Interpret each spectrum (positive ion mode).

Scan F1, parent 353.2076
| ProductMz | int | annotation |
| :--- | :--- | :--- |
| 86.097 | 5 | C5H12N+ |
| 122.060 | 7 | C7H8NO+ |
| 148.112 | 5 | C10H14N+ |
| 150.128 | 6 | C10H16N+ |
| 164.107 | 12 | C10H14NO+ |
| 176.107 | 10 | C11H14NO+ |
| 178.123 | 42 | C11H16NO+ |
| 194.117 | 58 | C11H16NO2+ |
| 208.115 | 3 |  |
| 210.112 | 5 | C11H16NO3+ |
| 220.170 | 51 | C14H22NO+ |
| 222.112 | 10 | C12H16NO3+ |
| 224.128 | 9 | C12H18NO3+ |
| 261.196 | 5 | C16H25N2O+ |
| 263.212 | 13 | C16H27N2O+ |
| 266.175 | 33 | C15H24NO3+ |
| 279.207 | 11 | C16H27N2O2+ |
| 307.166 | 15 | C16H23N2O4+ |
| 307.201 | 100 | C17H27N2O3+ |
| 325.212 | 4 | C17H29N2O4+ |
| 335.196 | 7 | C18H27N2O4+ |
| 353.208 | 75 | C18H29N2O5+ (precursor) |
-> Ion C18H29N2O5+, likely [M+H]+ of C18H28N2O5; structure open. Likely class: Carboxylic acids and derivatives. Confidence 0.92. RT = 4.0 min

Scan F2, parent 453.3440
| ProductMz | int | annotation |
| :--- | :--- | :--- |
| 86.097 | 31 | C5H12N+ |
| 154.159 | 10 | C10H20N+ |
| 182.154 | 12 | C11H20NO+ |
| 199.181 | 15 | C11H23N2O+ |
| 227.175 | 100 | C12H23N2O2+ |
-> The ion is C24H45N4O4+. Likely class: Carboxylic acids and derivatives. Confidence 0.99. RT = 4.2 min

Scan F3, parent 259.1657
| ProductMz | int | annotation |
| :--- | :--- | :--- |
| 86.097 | 100 | C5H12N+ |
| 100.076 | 13 | C5H10NO+ |
| 114.092 | 7 | C6H12NO+ |
| 118.087 | 28 | C5H12NO2+ |
| 132.102 | 35 | C6H14NO2+ |
| 231.170 | 4 |  |
-> Ion C12H23N2O4+, likely [M+H]+ of C12H22N2O4; structure open. Likely class: Carboxylic acids and derivatives. Confidence 0.98. RT = 4.1 min

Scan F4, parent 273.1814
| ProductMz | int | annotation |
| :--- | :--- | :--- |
| 86.097 | 100 | C5H12N+ |
| 114.092 | 19 | C6H12NO+ |
| 118.086 | 4 |  |
| 128.107 | 10 | C7H14NO+ |
| 132.102 | 43 | C6H14NO2+ |
| 142.086 | 4 | C7H12NO2+ |
| 186.091 | 12 |  |
-> Ion C13H25N2O4+, likely [M+H]+ of C13H24N2O4; structure open. Likely class: Carboxylic acids and derivatives. Confidence 0.98. RT = 4.2 min

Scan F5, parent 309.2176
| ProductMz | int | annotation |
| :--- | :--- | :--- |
| 107.086 | 3 |  |
| 136.076 | 3 |  |
| 146.060 | 3 |  |
| 150.128 | 31 | C10H16N+ |
| 154.050 | 3 | C7H8NO3+ |
| 164.107 | 14 | C10H14NO+ |
| 178.123 | 17 | C11H16NO+ |
| 207.149 | 3 |  |
| 210.112 | 9 | C11H16NO3+ |
| 220.170 | 81 | C14H22NO+ |
| 235.217 | 3 |  |
| 263.212 | 67 | C16H27N2O+ |
| 266.175 | 77 | C15H24NO3+ |
| 281.222 | 3 |  |
| 291.206 | 4 | C17H27N2O2+ |
| 309.217 | 100 | C17H29N2O3+ (precursor) |
-> Ion C17H29N2O3+, likely [M+H]+ of C17H28N2O3; structure open. Likely class: Carboxylic acids and derivatives. Confidence 0.81. RT = 4.0 min

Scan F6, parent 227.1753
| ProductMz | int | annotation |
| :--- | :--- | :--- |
| 86.061 | 11 | C4H8NO+ |
| 86.097 | 100 | C5H12N+ |
| 114.055 | 7 | C5H8NO2+ |
| 114.092 | 12 | C6H12NO+ |
| 153.139 | 4 |  |
| 154.159 | 11 | C10H20N+ |
| 181.133 | 7 | C10H17N2O+ |
| 182.154 | 18 | C11H20NO+ |
| 199.144 | 3 |  |
| 199.180 | 9 | C11H23N2O+ |
| 227.175 | 43 | C12H23N2O2+ (precursor) |
-> The ion is C12H23N2O2+. Likely class: Carboxylic acids and derivatives. Confidence 1.00. RT = 4.0 min

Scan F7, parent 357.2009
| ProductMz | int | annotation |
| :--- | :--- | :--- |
| 86.097 | 17 | C5H12N+ |
| 114.055 | 5 | C5H8NO2+ |
| 120.081 | 20 | C8H10N+ |
| 132.102 | 7 | C6H14NO2+ |
| 134.097 | 5 | C9H12N+ |
| 136.076 | 24 | C8H10NO+ |
| 152.107 | 10 | C9H14NO+ |
| 164.107 | 15 | C10H14NO+ |
| 166.086 | 7 | C9H12NO2+ |
| 166.123 | 5 | C10H16NO+ |
| 176.071 | 7 | C10H10NO2+ |
| 180.102 | 41 | C10H14NO2+ |
| 194.118 | 10 | C11H16NO2+ |
| 198.113 | 20 | C10H16NO3+ |
| 208.097 | 15 | C11H14NO3+ |
| 212.128 | 6 | C11H18NO3+ |
| 226.107 | 30 | C11H16NO4+ |
| 240.123 | 10 | C12H18NO4+ |
| 244.117 | 6 |  |
| 293.186 | 44 | C16H25N2O3+ |
| 311.198 | 10 |  |
| 339.192 | 100 | C17H27N2O5+ |
-> Best formula C17H28N2O6 as [M+H]+; not identified further. RT = 4.2 min

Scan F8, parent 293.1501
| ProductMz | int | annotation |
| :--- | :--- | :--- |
| 100.076 | 8 | C5H10NO+ |
| 118.087 | 21 | C5H12NO2+ |
| 120.081 | 100 | C8H10N+ |
| 148.076 | 6 | C9H10NO+ |
| 166.086 | 40 | C9H12NO2+ |
| 265.155 | 3 |  |
-> Ion C15H21N2O4+, likely [M+H]+ of C15H20N2O4; structure open. Likely class: Carboxylic acids and derivatives. Confidence 0.84. RT = 4.0 min.
Structure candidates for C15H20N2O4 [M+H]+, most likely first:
- 0.13 CC(C)C(NC=O)C(=O)NC(Cc1ccccc1)C(=O)O (in silico)
- 0.03 CC(C)C(NC=O)C(=O)OC(=O)C(N)Cc1ccccc1 (in silico)
- 0.84 other

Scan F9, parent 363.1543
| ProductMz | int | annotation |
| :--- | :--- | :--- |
| 86.097 | 21 | C5H12N+ |
| 101.024 | 9 | C4H5O3+ |
| 116.071 | 7 | C5H10NO2+ |
| 120.081 | 14 | C8H10N+ |
| 124.076 | 10 | C7H10NO+ |
| 132.102 | 7 | C6H14NO2+ |
| 140.107 | 11 | C8H14NO+ |
| 152.107 | 12 | C9H14NO+ |
| 158.096 | 10 | C11H12N+ |
| 163.073 | 23 |  |
| 170.081 | 100 | C8H12NO3+ |
| 170.117 | 11 | C9H16NO2+ |
| 177.088 | 11 |  |
| 186.091 | 22 | C12H12NO+ |
| 198.076 | 95 | C9H12NO4+ |
| 204.101 | 15 |  |
| 207.099 | 9 |  |
| 214.061 | 8 |  |
| 250.107 | 21 | C13H16NO4+ |
| 263.139 | 20 | C14H19N2O3+ |
| 345.149 | 22 |  |
| 346.148 | 21 |  |
-> Ion C18H23N2O6+, likely [M+H]+ of C18H22N2O6; structure open. Likely class: Carboxylic acids and derivatives. Confidence 0.93. RT = 4.0 min.
Structure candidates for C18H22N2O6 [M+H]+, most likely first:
- 0.19 O=C(O)CCC(=O)N1CCCC1C(=O)NC(Cc1ccccc1)C(=O)O (in silico)
- 0.81 other

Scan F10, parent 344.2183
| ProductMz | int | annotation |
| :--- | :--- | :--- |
| 86.097 | 100 | C5H12N+ |
| 100.040 | 7 | C4H6NO2+ |
| 132.102 | 8 | C6H14NO2+ |
| 168.102 | 5 | C9H14NO2+ |
| 185.128 | 10 | C9H17N2O2+ |
| 213.123 | 14 | C10H17N2O3+ |
| 245.186 | 4 | C12H25N2O3+ |
| 253.191 | 3 |  |
| 299.196 | 18 | C15H27N2O4+ |
| 327.191 | 8 | C16H27N2O5+ |
-> Ion C16H30N3O5+, likely [M+H]+ of C16H29N3O5; structure open. Likely class: Carboxylic acids and derivatives. Confidence 0.86. RT = 4.2 min

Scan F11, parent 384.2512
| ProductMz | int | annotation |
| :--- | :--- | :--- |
| 86.097 | 5 | C5H12N+ |
| 112.076 | 61 | C6H10NO+ |
| 126.092 | 3 |  |
| 140.071 | 100 | C7H10NO2+ |
| 154.086 | 13 | C8H12NO2+ |
| 225.160 | 18 | C12H21N2O2+ |
| 253.154 | 12 | C13H21N2O3+ |
| 267.170 | 7 | C14H23N2O3+ |
-> Ion C19H34N3O5+, likely [M+H]+ of C19H33N3O5; structure open. Confidence 0.96. RT = 4.2 min

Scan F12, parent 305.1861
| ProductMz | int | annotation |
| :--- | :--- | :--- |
| 86.097 | 5 | C5H12N+ |
| 102.055 | 9 | C4H8NO2+ |
| 112.076 | 6 | C6H10NO+ |
| 112.112 | 22 | C7H14N+ |
| 120.081 | 27 | C8H10N+ |
| 130.123 | 5 | C7H16NO+ |
| 140.071 | 4 |  |
| 146.096 | 10 | C10H12N+ |
| 158.117 | 100 | C8H16NO2+ |
| 305.186 | 11 | C17H25N2O3+ (precursor) |
-> The ion is C17H25N2O3+. Likely class: Carboxylic acids and derivatives. Confidence 0.99. RT = 4.3 min.
Structure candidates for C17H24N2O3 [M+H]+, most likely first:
- 0.07 CC(C)CC(NC(C)C(=O)N1CCc2ccccc21)C(=O)O (in silico)
- 0.07 Ethylaminobenzylmethylcarbonyl group, CCCCC(C(=O)O)N1CCNC(Cc2ccccc2)C1=O
- 0.86 other

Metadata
Instrument: Q Exactive
This injection: extract: PPL SPE, acidified to pH 2; run type: medium control; medium: iron-supplemented medium
Study: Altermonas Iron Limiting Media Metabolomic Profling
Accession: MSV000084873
